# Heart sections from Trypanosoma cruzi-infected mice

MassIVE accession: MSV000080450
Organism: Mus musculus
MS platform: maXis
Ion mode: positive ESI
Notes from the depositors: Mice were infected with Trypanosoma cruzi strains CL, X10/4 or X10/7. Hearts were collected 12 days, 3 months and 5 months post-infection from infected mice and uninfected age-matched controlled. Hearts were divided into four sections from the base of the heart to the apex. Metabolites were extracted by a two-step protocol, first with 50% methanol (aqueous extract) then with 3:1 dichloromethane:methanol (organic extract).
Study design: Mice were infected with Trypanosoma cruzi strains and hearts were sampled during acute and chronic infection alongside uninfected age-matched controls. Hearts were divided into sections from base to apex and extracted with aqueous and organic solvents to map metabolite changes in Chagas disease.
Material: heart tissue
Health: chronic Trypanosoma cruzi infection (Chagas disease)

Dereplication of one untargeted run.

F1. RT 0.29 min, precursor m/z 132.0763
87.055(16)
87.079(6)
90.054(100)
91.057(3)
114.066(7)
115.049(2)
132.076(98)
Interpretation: Ion formula C4H10N3O2+; adduct and structure open. Likely class: Carboxylic acids and derivatives.
Assigned peaks: 87.055 C3H7N2O+ loss of CH3NO; 90.054 C3H8NO2+ loss of CH2N2; 114.066 C4H8N3O+ loss of H2O; 132.076 C4H10N3O2+ (precursor)

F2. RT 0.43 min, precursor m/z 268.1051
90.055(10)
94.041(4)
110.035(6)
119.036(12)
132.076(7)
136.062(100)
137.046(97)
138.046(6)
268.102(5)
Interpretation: [M+H]+ of C10H13N5O4. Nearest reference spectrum Adenosine, Nc1ncnc2c1ncn2C1OC(CO)C(O)C1O; the fit is partial, so an isomer is as likely. Belongs to Purine nucleosides.
Assigned peaks: 94.041 C4H4N3+; 119.036 C5H3N4+; 136.062 C5H6N5+; 137.046 C5H5N4O+; 268.102 C10H14N5O4+ (precursor)

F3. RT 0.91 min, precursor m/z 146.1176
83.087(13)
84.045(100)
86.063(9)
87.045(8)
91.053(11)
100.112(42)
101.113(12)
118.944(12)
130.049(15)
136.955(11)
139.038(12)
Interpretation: Ion formula C7H16NO2+; adduct and structure open. Likely class: Carboxylic acids and derivatives.
Assigned peaks: 83.087 C6H11+ loss of CH5NO2; 84.045 C4H6NO+ loss of C3H10O; 87.045 C4H7O2+ loss of C3H9N; 100.112 C6H14N+ loss of CH2O2

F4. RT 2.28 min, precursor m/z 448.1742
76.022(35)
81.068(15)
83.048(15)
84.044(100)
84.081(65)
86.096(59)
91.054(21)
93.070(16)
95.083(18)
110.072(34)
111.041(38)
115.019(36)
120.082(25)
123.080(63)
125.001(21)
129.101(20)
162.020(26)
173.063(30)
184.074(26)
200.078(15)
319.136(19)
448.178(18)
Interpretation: Ion formula C18H30N3O8S+; adduct and structure open. Likely class: Carboxylic acids and derivatives.
Assigned peaks: 76.022 C2H6NS+; 84.044 C4H6NO+; 84.081 C5H10N+; 86.096 C5H12N+; 91.054 C7H7+; 93.070 C7H9+; 123.080 C8H11O+; 173.063 C8H13O2S+; 184.074 C4H14N3O3S+; 200.078 C5H14NO7+; 448.178 C18H30N3O8S+ (precursor)

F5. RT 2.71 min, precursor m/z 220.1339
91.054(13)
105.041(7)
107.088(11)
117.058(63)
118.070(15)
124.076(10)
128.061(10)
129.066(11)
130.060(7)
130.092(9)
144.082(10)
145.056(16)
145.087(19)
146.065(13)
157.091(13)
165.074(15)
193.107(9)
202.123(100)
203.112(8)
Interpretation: Ion formula C13H18NO2+; adduct and structure open.
Assigned peaks: 91.054 C7H7+; 124.076 C7H10NO+ loss of C6H8O; 144.082 C10H10N+ loss of C3H8O2; 202.123 C13H16NO+ loss of H2O

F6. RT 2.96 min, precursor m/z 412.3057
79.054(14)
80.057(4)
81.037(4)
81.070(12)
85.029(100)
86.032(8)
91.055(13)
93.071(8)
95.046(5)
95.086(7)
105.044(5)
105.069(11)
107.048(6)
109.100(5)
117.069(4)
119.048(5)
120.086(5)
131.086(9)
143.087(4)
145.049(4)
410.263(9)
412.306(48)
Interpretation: Ion formula C23H42NO5+; adduct and structure open. Likely class: Fatty Acyls.
Assigned peaks: 79.054 C6H7+; 81.070 C6H9+; 85.029 C4H5O2+; 91.055 C7H7+; 93.071 C7H9+; 95.086 C7H11+; 105.069 C8H9+; 107.048 C7H7O+; 117.069 C9H9+; 131.086 C10H11+; 412.306 C23H42NO5+ (precursor)

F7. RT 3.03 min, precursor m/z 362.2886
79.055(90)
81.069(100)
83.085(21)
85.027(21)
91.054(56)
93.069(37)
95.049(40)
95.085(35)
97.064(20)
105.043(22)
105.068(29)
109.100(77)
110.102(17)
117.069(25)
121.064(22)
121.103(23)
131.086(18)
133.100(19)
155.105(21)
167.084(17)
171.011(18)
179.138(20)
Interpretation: Ion formula C19H40NO5+; adduct and structure open. Likely class: Fatty Acyls.
Assigned peaks: 79.055 C6H7+; 81.069 C6H9+; 83.085 C6H11+; 91.054 C7H7+; 93.069 C7H9+; 95.049 C6H7O+; 95.085 C7H11+; 97.064 C6H9O+; 109.100 C8H13+; 117.069 C9H9+; 121.064 C8H9O+; 131.086 C10H11+; 133.100 C10H13+

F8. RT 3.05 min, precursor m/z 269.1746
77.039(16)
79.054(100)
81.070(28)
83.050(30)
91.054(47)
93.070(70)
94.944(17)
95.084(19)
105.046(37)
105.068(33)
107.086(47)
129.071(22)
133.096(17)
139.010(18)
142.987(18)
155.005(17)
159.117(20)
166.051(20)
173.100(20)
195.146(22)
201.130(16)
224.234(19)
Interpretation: Ion formula C15H25O4+; adduct and structure open.
Assigned peaks: 77.039 C6H5+; 79.054 C6H7+; 81.070 C6H9+; 83.050 C5H7O+; 91.054 C7H7+; 93.070 C7H9+; 95.084 C7H11+; 107.086 C8H11+; 129.071 C10H9+; 159.117 C12H15+

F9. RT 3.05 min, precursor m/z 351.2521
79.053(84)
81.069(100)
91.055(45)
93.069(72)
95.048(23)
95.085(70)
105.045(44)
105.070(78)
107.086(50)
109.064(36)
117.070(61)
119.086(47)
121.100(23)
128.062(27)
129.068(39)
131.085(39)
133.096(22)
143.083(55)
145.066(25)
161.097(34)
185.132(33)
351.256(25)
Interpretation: Level 3: related to the [M+H-H2O]+ ion of 13,14-dihydro-15-keto Prostaglandin D1, CCCCCC(=O)CCC1C(=O)CC(O)C1CCCCCCC(=O)O, with +CH2 (+14.0157 Da). Ion formula C21H35O4+. The link is tentative.
Assigned peaks: 79.053 C6H7+; 81.069 C6H9+; 91.055 C7H7+; 93.069 C7H9+; 95.048 C6H7O+; 95.085 C7H11+; 105.070 C8H9+; 107.086 C8H11+; 109.064 C7H9O+; 117.070 C9H9+; 119.086 C9H11+; 121.100 C9H13+; 131.085 C10H11+; 145.066 C10H9O+; 161.097 C11H13O+; 185.132 C14H17+; 351.256 C21H35O4+ (precursor)

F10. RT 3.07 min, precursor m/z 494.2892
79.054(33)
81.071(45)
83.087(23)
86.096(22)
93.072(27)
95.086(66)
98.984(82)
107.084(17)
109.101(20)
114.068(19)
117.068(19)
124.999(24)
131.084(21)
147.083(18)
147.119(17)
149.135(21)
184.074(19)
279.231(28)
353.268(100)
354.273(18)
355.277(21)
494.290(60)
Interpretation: Ion formula C23H45NO8P+; adduct and structure open. Likely class: Glycerophospholipids.
Assigned peaks: 79.054 C6H7+; 81.071 C6H9+; 83.087 C6H11+; 86.096 C5H12N+; 95.086 C7H11+; 98.984 H4O4P+; 107.084 C8H11+; 109.101 C8H13+; 124.999 C2H6O4P+; 131.084 C10H11+; 184.074 C5H15NO4P+; 279.231 C18H31O2+; 353.268 C21H37O4+; 494.290 C23H45NO8P+ (precursor)

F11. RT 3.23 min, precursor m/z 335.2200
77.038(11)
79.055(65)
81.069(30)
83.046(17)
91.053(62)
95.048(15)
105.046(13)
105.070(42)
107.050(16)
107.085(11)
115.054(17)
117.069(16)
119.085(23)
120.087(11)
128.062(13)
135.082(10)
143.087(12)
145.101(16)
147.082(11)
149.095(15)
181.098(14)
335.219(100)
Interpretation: Ion formula C20H31O4+; adduct and structure open.
Assigned peaks: 77.038 C6H5+; 79.055 C6H7+; 81.069 C6H9+; 95.048 C6H7O+; 105.070 C8H9+; 107.050 C7H7O+; 107.085 C8H11+; 115.054 C9H7+; 117.069 C9H9+; 119.085 C9H11+; 135.082 C9H11O+; 145.101 C11H13+; 147.082 C10H11O+; 149.095 C10H13O+; 335.219 C20H31O4+ (precursor)
Ranked candidates for C20H32O5 [M+H-H2O]+: 0.18 15-keto Prostaglandin E1, CCCCCC(=O)C=CC1C(O)CC(=O)C1CCCCCCC(=O)O; 0.82 something else

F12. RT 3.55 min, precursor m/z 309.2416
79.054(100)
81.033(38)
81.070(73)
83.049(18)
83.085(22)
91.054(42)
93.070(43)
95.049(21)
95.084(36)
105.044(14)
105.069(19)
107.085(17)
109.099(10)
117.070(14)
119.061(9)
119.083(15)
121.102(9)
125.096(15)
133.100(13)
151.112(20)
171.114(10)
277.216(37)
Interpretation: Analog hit: FA 18:3;O | [M+H]+ | delta +14.0157 | +CH2. Formula C19H32O3, [M+H]+. The formula is firmer than the structure.
Assigned peaks: 79.054 C6H7+; 81.033 C5H5O+; 81.070 C6H9+; 83.049 C5H7O+; 83.085 C6H11+; 91.054 C7H7+; 93.070 C7H9+; 95.049 C6H7O+; 95.084 C7H11+; 105.069 C8H9+; 107.085 C8H11+; 117.070 C9H9+; 121.102 C9H13+; 125.096 C8H13O+; 151.112 C10H15O+; 277.216 C18H29O2+ loss of CH4O

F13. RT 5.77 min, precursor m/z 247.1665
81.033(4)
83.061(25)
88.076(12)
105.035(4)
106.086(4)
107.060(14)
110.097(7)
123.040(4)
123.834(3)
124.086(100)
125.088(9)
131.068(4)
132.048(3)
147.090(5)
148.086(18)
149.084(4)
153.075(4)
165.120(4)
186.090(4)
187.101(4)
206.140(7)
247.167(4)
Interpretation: Ion formula C12H19N6+; adduct and structure open.
Assigned peaks: 83.061 C4H7N2+; 107.060 C6H7N2+; 110.097 C7H12N+; 124.086 C6H10N3+; 148.086 C8H10N3+ loss of C4H9N3; 206.140 C10H16N5+ loss of C2H3N; 247.167 C12H19N6+ (precursor)
